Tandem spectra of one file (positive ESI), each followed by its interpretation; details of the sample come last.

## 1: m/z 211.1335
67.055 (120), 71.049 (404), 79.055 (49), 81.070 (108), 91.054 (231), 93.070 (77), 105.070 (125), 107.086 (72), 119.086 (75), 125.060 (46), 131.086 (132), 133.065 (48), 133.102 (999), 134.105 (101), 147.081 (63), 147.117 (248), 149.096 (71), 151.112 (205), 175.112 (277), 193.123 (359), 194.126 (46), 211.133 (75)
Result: Likely formula C12H18O3 ([M+H]+, ion C12H19O3+). RT 2.7 min.
Peaks: 67.055 = C5H7+ (C7H12O3 lost) | 71.049 = C4H7O+ (C8H12O2 lost) | 79.055 = C6H7+ (C6H12O3 lost) | 81.070 = C6H9+ (C6H10O3 lost) | 91.054 = C7H7+ (C5H12O3 lost) | 93.070 = C7H9+ (C5H10O3 lost) | 105.070 = C8H9+ (C4H10O3 lost) | 107.086 = C8H11+ (C4H8O3 lost) | 119.086 = C9H11+ (C3H8O3 lost) | 125.060 = C7H9O2+ (C5H10O lost) | 131.086 = C10H11+ (C2H8O3 lost) | 133.065 = C9H9O+ (C3H10O2 lost) | 133.102 = C10H13+ (C2H6O3 lost) | 147.081 = C10H11O+ (C2H8O2 lost) | 147.117 = C11H15+ (CH2O2 + H2O lost) | 149.096 = C10H13O+ (C2H6O2 lost) | 151.112 = C10H15O+ (C2H4O2 lost) | 175.112 = C12H15O+ (2 H2O lost) | 193.123 = C12H17O2+ (H2O lost) | 211.133 = C12H19O3+ (precursor)
Possible structures for C12H18O3 [M+H]+ (probability): Jasmonic acid, CCC=CCC1C(=O)CCC1CC(=O)O: 40% | something else: 60%

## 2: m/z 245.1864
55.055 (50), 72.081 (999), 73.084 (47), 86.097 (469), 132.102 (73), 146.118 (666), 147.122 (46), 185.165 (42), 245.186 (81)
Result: Likely formula C12H24N2O3 ([M+H]+, ion C12H25N2O3+). Class: Carboxylic acids and derivatives. RT 2.5 min.
Peaks: 55.055 = C4H7+ (C8H18N2O3 lost) | 72.081 = C4H10N+ (C8H15NO3 lost) | 86.097 = C5H12N+ (C7H13NO3 lost) | 132.102 = C6H14NO2+ (C6H11NO lost) | 146.118 = C7H16NO2+ (C5H9NO lost) | 185.165 = C10H21N2O+ (C2H4O2 lost) | 245.186 = C12H25N2O3+ (precursor)

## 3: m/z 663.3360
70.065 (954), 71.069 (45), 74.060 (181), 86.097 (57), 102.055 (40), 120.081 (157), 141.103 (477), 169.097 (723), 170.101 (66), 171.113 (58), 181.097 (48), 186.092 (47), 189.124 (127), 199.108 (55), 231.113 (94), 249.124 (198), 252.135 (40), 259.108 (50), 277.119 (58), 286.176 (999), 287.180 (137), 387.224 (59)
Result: Likely formula C31H46N6O10 ([M+H]+, ion C31H47N6O10+). RT 2.7 min.
Peaks: 70.065 = C4H8N+ | 74.060 = C3H8NO+ | 86.097 = C5H12N+ | 120.081 = C8H10N+ | 141.103 = C7H13N2O+ | 169.097 = C8H13N2O2+ | 171.113 = C8H15N2O2+ | 181.097 = C9H13N2O2+ | 186.092 = C12H12NO+ | 189.124 = C8H17N2O3+ | 199.108 = C9H15N2O3+ | 231.113 = C13H15N2O2+ | 249.124 = C13H17N2O3+ | 259.108 = C14H15N2O3+ | 277.119 = C14H17N2O4+ | 286.176 = C13H24N3O4+
Possible structures for C31H46N6O10 [M+H]+ (probability): CC(NC(=O)C1CCCN1C(=O)C(NC(=O)C(Cc1ccccc1)NC(=O)C(N)CCC(=O)O)C(C)O)C(=O)NC(C(=O)O)C(C)C (in silico): 18% | something else: 82%

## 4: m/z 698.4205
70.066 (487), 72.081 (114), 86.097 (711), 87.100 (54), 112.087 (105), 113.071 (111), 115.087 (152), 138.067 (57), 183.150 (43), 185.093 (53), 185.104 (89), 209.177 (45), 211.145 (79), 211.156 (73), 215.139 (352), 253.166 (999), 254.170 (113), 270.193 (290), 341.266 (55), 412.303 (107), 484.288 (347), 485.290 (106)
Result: Likely formula C31H55N9O9 ([M+H]+, ion C31H56N9O9+). RT 2.4 min.
Peaks: 70.066 = C4H8N+ | 72.081 = C4H10N+ | 86.097 = C5H12N+ | 112.087 = C5H10N3+ | 113.071 = C5H9N2O+ | 115.087 = C5H11N2O+ | 138.067 = C6H8N3O+ | 183.150 = C10H19N2O+ | 185.093 = C8H13N2O3+ | 185.104 = C7H13N4O2+ | 209.177 = C11H21N4+ | 211.145 = C11H19N2O2+ | 211.156 = C10H19N4O+ | 215.139 = C10H19N2O3+ | 253.166 = C12H21N4O2+ | 270.193 = C12H24N5O2+ | 341.266 = C16H33N6O2+ | 484.288 = C21H38N7O6+

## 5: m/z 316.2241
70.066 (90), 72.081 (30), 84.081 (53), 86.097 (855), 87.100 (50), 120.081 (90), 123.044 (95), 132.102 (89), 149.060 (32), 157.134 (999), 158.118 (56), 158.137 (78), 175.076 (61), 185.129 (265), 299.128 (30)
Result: Likely formula C15H29N3O4 ([M+H]+, ion C15H30N3O4+). RT 2.5 min.
Peaks: 70.066 = C4H8N+ | 84.081 = C5H10N+ | 86.097 = C5H12N+ | 120.081 = C8H10N+ (C7H20N2O4 lost) | 123.044 = C7H7O2+ (C8H23N3O2 lost) | 132.102 = C6H14NO2+ (C9H16N2O2 lost) | 157.134 = C8H17N2O+ (C7H13NO3 lost) | 158.118 = C8H16NO2+ (C7H14N2O2 lost) | 185.129 = C9H17N2O2+ (C6H13NO2 lost)
Possible structures for C15H29N3O4 [M+H]+ (probability): Ala-Ile-Ile, CCC(C)C(NC(=O)C(NC(=O)C(C)N)C(C)CC)C(=O)O: 8% | Ala-Ile-Leu, CCC(C)C(NC(=O)C(C)N)C(=O)NC(CC(C)C)C(=O)O: 6% | Ala-Leu-Ile, CCC(C)C(NC(=O)C(CC(C)C)NC(=O)C(C)N)C(=O)O: 5% | Ala-Leu-Leu, CC(C)CC(NC(=O)C(CC(C)C)NC(=O)C(C)N)C(=O)O: 3% | something else: 78%

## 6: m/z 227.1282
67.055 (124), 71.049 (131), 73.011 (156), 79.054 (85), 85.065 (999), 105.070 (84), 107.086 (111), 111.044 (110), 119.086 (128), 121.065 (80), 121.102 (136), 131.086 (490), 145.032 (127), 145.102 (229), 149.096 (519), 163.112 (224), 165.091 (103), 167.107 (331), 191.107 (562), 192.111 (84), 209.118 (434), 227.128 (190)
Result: Level 3: C12H18O4 | [M+H]+ | 12-hydroxyjasmonic acid or isomer | C(=CCCO)CC1C(=O)CCC1CC(=O)O. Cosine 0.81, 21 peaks. RT 2.5 min.
Peaks: 67.055 = C5H7+ (C7H12O4 lost) | 71.049 = C4H7O+ (C8H12O3 lost) | 79.054 = C6H7+ (C6H12O4 lost) | 85.065 = C5H9O+ (C7H10O3 lost) | 105.070 = C8H9+ (C4H10O4 lost) | 111.044 = C6H7O2+ (C6H12O2 lost) | 119.086 = C9H11+ (C3H8O4 lost) | 131.086 = C10H11+ (C2H8O4 lost) | 145.102 = C11H13+ (CH6O4 lost) | 149.096 = C10H13O+ (C2H6O3 lost) | 163.112 = C11H15O+ (CH2O2 + H2O lost) | 165.091 = C10H13O2+ (C2H6O2 lost) | 167.107 = C10H15O2+ (C2H4O2 lost) | 191.107 = C12H15O2+ (2 H2O lost) | 209.118 = C12H17O3+ (H2O lost) | 227.128 = C12H19O4+ (precursor)

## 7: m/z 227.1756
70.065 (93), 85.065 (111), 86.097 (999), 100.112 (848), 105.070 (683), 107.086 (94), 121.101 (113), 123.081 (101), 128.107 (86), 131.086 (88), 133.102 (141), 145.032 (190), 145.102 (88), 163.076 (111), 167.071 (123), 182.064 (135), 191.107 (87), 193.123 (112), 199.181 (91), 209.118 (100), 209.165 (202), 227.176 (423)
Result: Ion formula probably C12H23N2O2+. RT 2.7 min.
Peaks: 70.065 = C4H8N+ (C8H15NO2 lost) | 85.065 = C5H9O+ (C7H14N2O lost) | 86.097 = C5H12N+ (C7H11NO2 lost) | 100.112 = C6H14N+ (C6H9NO2 lost) | 105.070 = C8H9+ (C4H14N2O2 lost) | 107.086 = C8H11+ (C4H12N2O2 lost) | 121.101 = C9H13+ (C3H10N2O2 lost) | 123.081 = C8H11O+ (C4H12N2O lost) | 128.107 = C7H14NO+ (C5H9NO lost) | 131.086 = C10H11+ (C2H12N2O2 lost) | 133.102 = C10H13+ (C2H10N2O2 lost) | 145.102 = C11H13+ (CH10N2O2 lost) | 199.181 = C11H23N2O+ (CO lost) | 209.165 = C12H21N2O+ (H2O lost) | 227.176 = C12H23N2O2+ (precursor)

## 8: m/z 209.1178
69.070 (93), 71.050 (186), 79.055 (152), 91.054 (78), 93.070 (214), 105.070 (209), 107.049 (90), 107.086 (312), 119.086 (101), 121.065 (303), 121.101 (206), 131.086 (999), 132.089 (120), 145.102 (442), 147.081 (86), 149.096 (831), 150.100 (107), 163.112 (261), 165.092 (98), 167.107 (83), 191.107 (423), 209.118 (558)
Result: The ion is C12H17O3+. RT 2.5 min.
Peaks: 69.070 = C5H9+ (C7H8O3 lost) | 71.050 = C4H7O+ (C8H10O2 lost) | 79.055 = C6H7+ (C6H10O3 lost) | 91.054 = C7H7+ (C5H10O3 lost) | 93.070 = C7H9+ (C5H8O3 lost) | 105.070 = C8H9+ (C4H8O3 lost) | 107.049 = C7H7O+ (C5H10O2 lost) | 107.086 = C8H11+ (C4H6O3 lost) | 119.086 = C9H11+ (C3H6O3 lost) | 121.065 = C8H9O+ (C4H8O2 lost) | 121.101 = C9H13+ (C3H4O3 lost) | 131.086 = C10H11+ (C2H6O3 lost) | 145.102 = C11H13+ (CH2O2 + H2O lost) | 147.081 = C10H11O+ (C2H6O2 lost) | 149.096 = C10H13O+ (C2H4O2 lost) | 163.112 = C11H15O+ (CH2O2 lost) | 165.092 = C10H13O2+ (C2H4O lost) | 167.107 = C10H15O2+ (C2H2O lost) | 191.107 = C12H15O2+ (H2O lost) | 209.118 = C12H17O3+ (precursor)

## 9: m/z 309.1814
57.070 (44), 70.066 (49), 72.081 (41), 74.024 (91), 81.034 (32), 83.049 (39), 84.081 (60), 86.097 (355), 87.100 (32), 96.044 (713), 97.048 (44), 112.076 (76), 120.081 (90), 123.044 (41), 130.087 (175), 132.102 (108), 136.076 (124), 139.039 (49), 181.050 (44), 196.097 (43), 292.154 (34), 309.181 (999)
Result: Ion formula probably C16H25N2O4+. RT 2.5 min.
Peaks: 57.070 = C4H9+ | 70.066 = C4H8N+ | 72.081 = C4H10N+ | 74.024 = C2H4NO2+ | 81.034 = C5H5O+ | 83.049 = C5H7O+ | 84.081 = C5H10N+ | 86.097 = C5H12N+ | 96.044 = C5H6NO+ | 112.076 = C6H10NO+ (C10H15NO3 lost) | 120.081 = C8H10N+ (C8H15NO4 lost) | 123.044 = C7H7O2+ (C9H18N2O2 lost) | 130.087 = C6H12NO2+ (C10H13NO2 lost) | 132.102 = C6H14NO2+ (C10H11NO2 lost) | 136.076 = C8H10NO+ (C8H15NO3 lost) | 139.039 = C7H7O3+ (C9H18N2O lost) | 181.050 = C9H9O4+ (C7H16N2 lost) | 196.097 = C10H14NO3+ (C6H11NO lost) | 309.181 = C16H25N2O4+ (precursor)

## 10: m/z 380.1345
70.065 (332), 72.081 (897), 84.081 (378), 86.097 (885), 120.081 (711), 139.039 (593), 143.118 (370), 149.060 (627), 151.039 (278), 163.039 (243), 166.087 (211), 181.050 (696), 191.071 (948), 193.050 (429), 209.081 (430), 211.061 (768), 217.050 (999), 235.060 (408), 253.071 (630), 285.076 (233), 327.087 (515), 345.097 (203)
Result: The ion is C18H22NO8+. RT 2.5 min.
Peaks: 139.039 = C7H7O3+ | 149.060 = C9H9O2+ | 151.039 = C8H7O3+ | 163.039 = C9H7O3+ | 166.087 = C9H12NO2+ | 181.050 = C9H9O4+ (C9H13NO4 lost) | 191.071 = C11H11O3+ (C7H11NO5 lost) | 193.050 = C10H9O4+ (C8H13NO4 lost) | 209.081 = C11H13O4+ (C7H9NO4 lost) | 211.061 = C10H11O5+ (C8H11NO3 lost) | 217.050 = C12H9O4+ (C6H13NO4 lost) | 235.060 = C12H11O5+ (C6H11NO3 lost) | 253.071 = C12H13O6+ (C6H9NO2 lost) | 285.076 = C16H13O5+ (C2H9NO3 lost) | 327.087 = C18H15O6+ (2 H2O + NH3 lost) | 345.097 = C18H17O7+ (H2O + NH3 lost)

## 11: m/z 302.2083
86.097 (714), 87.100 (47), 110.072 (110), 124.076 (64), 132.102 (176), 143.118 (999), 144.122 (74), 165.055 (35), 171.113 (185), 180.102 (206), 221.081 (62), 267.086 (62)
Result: Likely formula C14H27N3O4 ([M+H]+, ion C14H28N3O4+). RT 2.6 min.
Peaks: 86.097 = C5H12N+ | 110.072 = C5H8N3+ (C9H20O4 lost) | 124.076 = C7H10NO+ (C7H18N2O3 lost) | 132.102 = C6H14NO2+ (C8H14N2O2 lost) | 143.118 = C7H15N2O+ (C7H13NO3 lost) | 171.113 = C8H15N2O2+ (C6H13NO2 lost)
Possible structures for C14H27N3O4 [M+H]+ (probability): Gly-Ile-Ile, CCC(C)C(NC(=O)C(NC(=O)CN)C(C)CC)C(=O)O: 7% | Gly-Leu-Ile, CCC(C)C(NC(=O)C(CC(C)C)NC(=O)CN)C(=O)O: 4% | Gly-Ile-Leu, CCC(C)C(NC(=O)CN)C(=O)NC(CC(C)C)C(=O)O: 3% | something else: 86%

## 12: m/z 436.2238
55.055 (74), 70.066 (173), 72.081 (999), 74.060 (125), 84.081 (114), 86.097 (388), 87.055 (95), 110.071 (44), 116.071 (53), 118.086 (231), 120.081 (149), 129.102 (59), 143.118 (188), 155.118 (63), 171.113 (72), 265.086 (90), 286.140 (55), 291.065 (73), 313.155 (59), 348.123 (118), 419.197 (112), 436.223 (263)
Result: Likely formula C25H29N3O4 ([M+H]+, ion C25H30N3O4+). RT 2.6 min.
Peaks: 55.055 = C4H7+ | 70.066 = C4H8N+ | 72.081 = C4H10N+ | 74.060 = C3H8NO+ | 84.081 = C5H10N+ | 86.097 = C5H12N+ | 87.055 = C3H7N2O+ | 110.071 = C5H8N3+ | 116.071 = C5H10NO2+ | 118.086 = C5H12NO2+ | 120.081 = C8H10N+ | 129.102 = C6H13N2O+ | 143.118 = C7H15N2O+ | 155.118 = C8H15N2O+ | 171.113 = C8H15N2O2+ | 265.086 = C17H13O3+ (C8H17N3O lost) | 291.065 = C18H11O4+ (C7H19N3 lost) | 313.155 = C18H21N2O3+ (C7H9NO lost) | 348.123 = C21H18NO4+ (C4H12N2 lost) | 419.197 = C25H27N2O4+ (NH3 lost) | 436.223 = C25H30N3O4+ (precursor)

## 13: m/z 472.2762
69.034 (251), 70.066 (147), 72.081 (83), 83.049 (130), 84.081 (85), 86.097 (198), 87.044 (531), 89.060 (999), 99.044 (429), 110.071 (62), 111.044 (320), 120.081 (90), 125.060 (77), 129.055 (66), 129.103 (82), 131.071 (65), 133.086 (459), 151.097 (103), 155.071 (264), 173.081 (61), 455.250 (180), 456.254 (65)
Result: Likely formula C20H38O11 ([M+NH4]+, ion C20H42NO11+). RT 2.5 min.
Peaks: 69.034 = C4H5O+ | 83.049 = C5H7O+ | 87.044 = C4H7O2+ | 89.060 = C4H9O2+ | 99.044 = C5H7O2+ | 111.044 = C6H7O2+ | 125.060 = C7H9O2+ | 129.055 = C6H9O3+ | 131.071 = C6H11O3+ | 133.086 = C6H13O3+ | 151.097 = C6H15O4+ | 155.071 = C8H11O3+ | 173.081 = C8H13O4+ | 455.250 = C20H39O11+ (NH3 lost)
Possible structures for C20H38O11 [M+NH4]+ (probability): OCCOCCOCCOCCOC1COC2C(OCCOCCOCCO)COC12 (in silico): 12% | OCCOCCOCCOCCOC=COC=COCCOCCOCCOCCO (in silico): 3% | something else: 85%

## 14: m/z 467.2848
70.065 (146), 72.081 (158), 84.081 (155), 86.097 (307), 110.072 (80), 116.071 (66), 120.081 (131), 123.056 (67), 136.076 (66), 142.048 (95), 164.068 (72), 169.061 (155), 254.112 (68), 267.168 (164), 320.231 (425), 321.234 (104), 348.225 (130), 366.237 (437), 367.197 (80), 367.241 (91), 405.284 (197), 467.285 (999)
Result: Likely formula C21H40N4O6 ([M+Na]+, ion C21H40N4NaO6+). This ion alone may not settle the call. RT 2.5 min.
Peaks: 70.065 = C4H8N+ | 72.081 = C4H10N+ | 84.081 = C5H10N+ | 86.097 = C5H12N+ | 110.072 = C5H8N3+ | 116.071 = C5H10NO2+ | 120.081 = C8H10N+ | 123.056 = C6H7N2O+ | 136.076 = C8H10NO+ | 142.048 = C4H9NNaO3+ | 164.068 = C7H11NNaO2+ | 169.061 = C7H9N2O3+ | 254.112 = C9H17N3NaO4+ | 267.168 = C12H24N2NaO3+ | 320.231 = C16H31N3NaO2+ (C5H9NO4 lost) | 348.225 = C17H31N3NaO3+ (C4H9NO3 lost) | 366.237 = C17H33N3NaO4+ (C4H7NO2 lost) | 367.197 = C15H28N4NaO5+ (C6H12O lost) | 405.284 = C20H38N4NaO3+ (CH2O3 lost) | 467.285 = C21H40N4NaO6+ (precursor)

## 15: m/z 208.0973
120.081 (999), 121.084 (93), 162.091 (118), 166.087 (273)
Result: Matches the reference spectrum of N-acetylphenylalanine. Formula C11H13NO3, ion [M+H]+, structure CC(=O)NC(Cc1ccccc1)C(=O)O. RT 2.6 min.
Peaks: 120.081 = C8H10N+ phenylalanine immonium | 162.091 = C10H12NO+ (CH2O2 lost) | 166.087 = C9H12NO2+ (C2H2O lost)

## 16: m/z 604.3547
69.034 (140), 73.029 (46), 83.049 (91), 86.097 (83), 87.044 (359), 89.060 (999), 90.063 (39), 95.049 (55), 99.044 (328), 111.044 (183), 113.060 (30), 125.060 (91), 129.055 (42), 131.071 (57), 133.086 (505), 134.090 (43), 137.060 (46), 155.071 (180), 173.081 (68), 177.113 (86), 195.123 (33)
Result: Likely formula C26H50O14 ([M+NH4]+, ion C26H54NO14+). RT 2.7 min.
Peaks: 69.034 = C4H5O+ | 73.029 = C3H5O2+ | 83.049 = C5H7O+ | 87.044 = C4H7O2+ | 89.060 = C4H9O2+ | 95.049 = C6H7O+ | 99.044 = C5H7O2+ | 111.044 = C6H7O2+ | 125.060 = C7H9O2+ | 129.055 = C6H9O3+ | 131.071 = C6H11O3+ | 133.086 = C6H13O3+ | 137.060 = C8H9O2+ | 155.071 = C8H11O3+ | 173.081 = C8H13O4+ | 177.113 = C8H17O4+

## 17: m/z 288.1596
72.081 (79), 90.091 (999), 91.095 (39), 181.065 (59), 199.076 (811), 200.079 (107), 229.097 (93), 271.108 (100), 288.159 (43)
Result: Likely formula C17H21NO3 ([M+H]+, ion C17H22NO3+). Class: Benzene and substituted derivatives. RT 2.7 min.
Peaks: 72.081 = C4H10N+ | 90.091 = C4H12NO+ (C13H10O2 lost) | 199.076 = C13H11O2+ (C4H11NO lost) | 288.159 = C17H22NO3+ (precursor)

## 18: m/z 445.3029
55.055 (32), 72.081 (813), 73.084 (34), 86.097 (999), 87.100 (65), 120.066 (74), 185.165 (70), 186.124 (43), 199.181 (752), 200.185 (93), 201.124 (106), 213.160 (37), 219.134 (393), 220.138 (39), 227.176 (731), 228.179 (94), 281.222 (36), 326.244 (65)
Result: Likely formula C21H40N4O6 ([M+H]+, ion C21H41N4O6+). Class: Polypeptides. RT 2.5 min.
Peaks: 72.081 = C4H10N+ | 86.097 = C5H12N+ | 120.066 = C4H10NO3+ | 185.165 = C10H21N2O+ | 186.124 = C8H16N3O2+ | 199.181 = C11H23N2O+ | 201.124 = C9H17N2O3+ | 219.134 = C9H19N2O4+ | 227.176 = C12H23N2O2+ | 326.244 = C17H32N3O3+ (C4H9NO3 lost)

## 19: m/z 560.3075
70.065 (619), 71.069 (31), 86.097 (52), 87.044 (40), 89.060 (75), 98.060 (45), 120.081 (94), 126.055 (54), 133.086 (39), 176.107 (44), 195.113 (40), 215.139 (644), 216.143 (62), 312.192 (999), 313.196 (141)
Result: Likely formula C28H41N5O7 ([M+H]+, ion C28H42N5O7+). RT 2.7 min.
Peaks: 70.065 = C4H8N+ | 86.097 = C5H12N+ | 87.044 = C4H7O2+ | 98.060 = C5H8NO+ | 120.081 = C8H10N+ | 126.055 = C6H8NO2+ | 176.107 = C11H14NO+ | 195.113 = C10H15N2O2+ | 215.139 = C10H19N2O3+ | 312.192 = C15H26N3O4+
Possible structures for C28H41N5O7 [M+H]+ (probability): CC(C)C(NC(=O)C1CCCN1C(=O)C1CCCN1C(=O)C(NC(=O)C(N)Cc1ccccc1)C(C)O)C(=O)O (in silico): 22% | something else: 78%

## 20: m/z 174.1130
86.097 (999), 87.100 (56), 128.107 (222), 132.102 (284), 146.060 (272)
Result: Level 2: N-acetyl-l-leucine | C8H15NO3 | [M+H]+ | CC(=O)NC(CC(C)C)C(=O)O No standard was run, so an isomer is possible. RT 2.4 min.
Peaks: 86.097 = C5H12N+ (C3H4O3 lost) | 128.107 = C7H14NO+ (CH2O2 lost) | 132.102 = C6H14NO2+ (C2H2O lost)

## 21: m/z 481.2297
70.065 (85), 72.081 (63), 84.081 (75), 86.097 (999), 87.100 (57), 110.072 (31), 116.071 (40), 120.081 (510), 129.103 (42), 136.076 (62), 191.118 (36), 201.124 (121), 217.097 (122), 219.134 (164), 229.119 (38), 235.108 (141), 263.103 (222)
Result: The ion is C22H33N4O8+. Class: Polypeptides. RT 2.6 min.
Peaks: 70.065 = C4H8N+ | 72.081 = C4H10N+ | 84.081 = C5H10N+ | 86.097 = C5H12N+ | 120.081 = C8H10N+ | 129.103 = C6H13N2O+ | 136.076 = C8H10NO+ | 201.124 = C9H17N2O3+ | 217.097 = C12H13N2O2+ | 219.134 = C9H19N2O4+ | 235.108 = C12H15N2O3+ | 263.103 = C13H15N2O4+

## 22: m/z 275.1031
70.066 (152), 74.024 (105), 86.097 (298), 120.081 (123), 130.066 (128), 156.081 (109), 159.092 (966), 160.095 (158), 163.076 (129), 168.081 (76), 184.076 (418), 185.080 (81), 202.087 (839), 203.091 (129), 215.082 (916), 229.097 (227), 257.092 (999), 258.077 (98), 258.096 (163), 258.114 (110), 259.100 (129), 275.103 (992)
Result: Ion C14H15N2O4+; neutral C14H14N2O4, RDBE 9; structure open. RT 2.5 min.
Peaks: 70.066 = C4H8N+ | 74.024 = C2H4NO2+ | 120.081 = C8H10N+ (C6H5NO4 lost) | 130.066 = C9H8N+ (C5H7NO4 lost) | 156.081 = C11H10N+ (C3H5NO4 lost) | 159.092 = C10H11N2+ (C4H4O4 lost) | 163.076 = C10H11O2+ (C4H4N2O2 lost) | 168.081 = C12H10N+ (C2H5NO4 lost) | 184.076 = C12H10NO+ (C2H5NO3 lost) | 202.087 = C12H12NO2+ (C2H3NO2 lost) | 215.082 = C12H11N2O2+ (C2H4O2 lost) | 229.097 = C13H13N2O2+ (CH2O2 lost) | 257.092 = C14H13N2O3+ (H2O lost) | 258.077 = C14H12NO4+ (NH3 lost) | 275.103 = C14H15N2O4+ (precursor)

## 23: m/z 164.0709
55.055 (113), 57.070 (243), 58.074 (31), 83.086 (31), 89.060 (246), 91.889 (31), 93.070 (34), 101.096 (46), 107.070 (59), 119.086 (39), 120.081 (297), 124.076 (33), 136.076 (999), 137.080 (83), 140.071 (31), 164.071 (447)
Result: The ion is C9H10NO2+. RT 2.7 min.
Peaks: 55.055 = C4H7+ (C5H3NO2 lost) | 120.081 = C8H10N+ (CO2 lost) | 136.076 = C8H10NO+ (CO lost) | 164.071 = C9H10NO2+ (precursor)

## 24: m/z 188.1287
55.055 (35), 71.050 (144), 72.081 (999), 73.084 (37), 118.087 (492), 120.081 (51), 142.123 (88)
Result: Likely formula C9H17NO3 ([M+H]+, ion C9H18NO3+). Class: Carboxylic acids and derivatives. RT 2.6 min.
Peaks: 71.050 = C4H7O+ (C5H11NO2 lost) | 72.081 = C4H10N+ (C5H8O3 lost) | 118.087 = C5H12NO2+ (C4H6O lost) | 120.081 = C8H10N+ (CH8O3 lost) | 142.123 = C8H16NO+ (CH2O2 lost)
Possible structures for C9H17NO3 [M+H]+ (probability): 2-(butanoylamino)pentanoic acid, CCCC(=O)NC(CCC)C(=O)O: 6% | 3-methyl-2-(2-methylpropanoylamino)butanoic acid, CC(C)C(=O)NC(C(=O)O)C(C)C: 6% | Val-C4:0, CCCC(=O)NC(C(=O)O)C(C)C (in silico): 4% | something else: 84%

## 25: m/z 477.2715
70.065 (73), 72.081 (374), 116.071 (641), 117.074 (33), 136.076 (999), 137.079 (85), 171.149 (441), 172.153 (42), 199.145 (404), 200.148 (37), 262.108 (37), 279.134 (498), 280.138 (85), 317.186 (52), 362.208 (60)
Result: Likely formula C24H36N4O6 ([M+H]+, ion C24H37N4O6+). RT 2.4 min.
Peaks: 70.065 = C4H8N+ | 72.081 = C4H10N+ | 116.071 = C5H10NO2+ | 136.076 = C8H10NO+ | 171.149 = C9H19N2O+ | 199.145 = C10H19N2O2+ | 279.134 = C14H19N2O4+ (C10H18N2O2 lost) | 317.186 = C18H25N2O3+ (C6H12N2O3 lost) | 362.208 = C19H28N3O4+ (C5H9NO2 lost)
Possible structures for C24H36N4O6 [M+H]+ (probability): CC(C)C(N)C(=O)NC(C(=O)NC(Cc1ccc(O)cc1)C(=O)N1CCCC1C(=O)O)C(C)C (in silico): 22% | something else: 78%

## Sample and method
Organism: Homo sapiens
Instrument: Q Exactive
Preparation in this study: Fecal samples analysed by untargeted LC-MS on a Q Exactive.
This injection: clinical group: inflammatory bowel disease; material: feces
Dataset: IBD Stool Samples Metabolomics
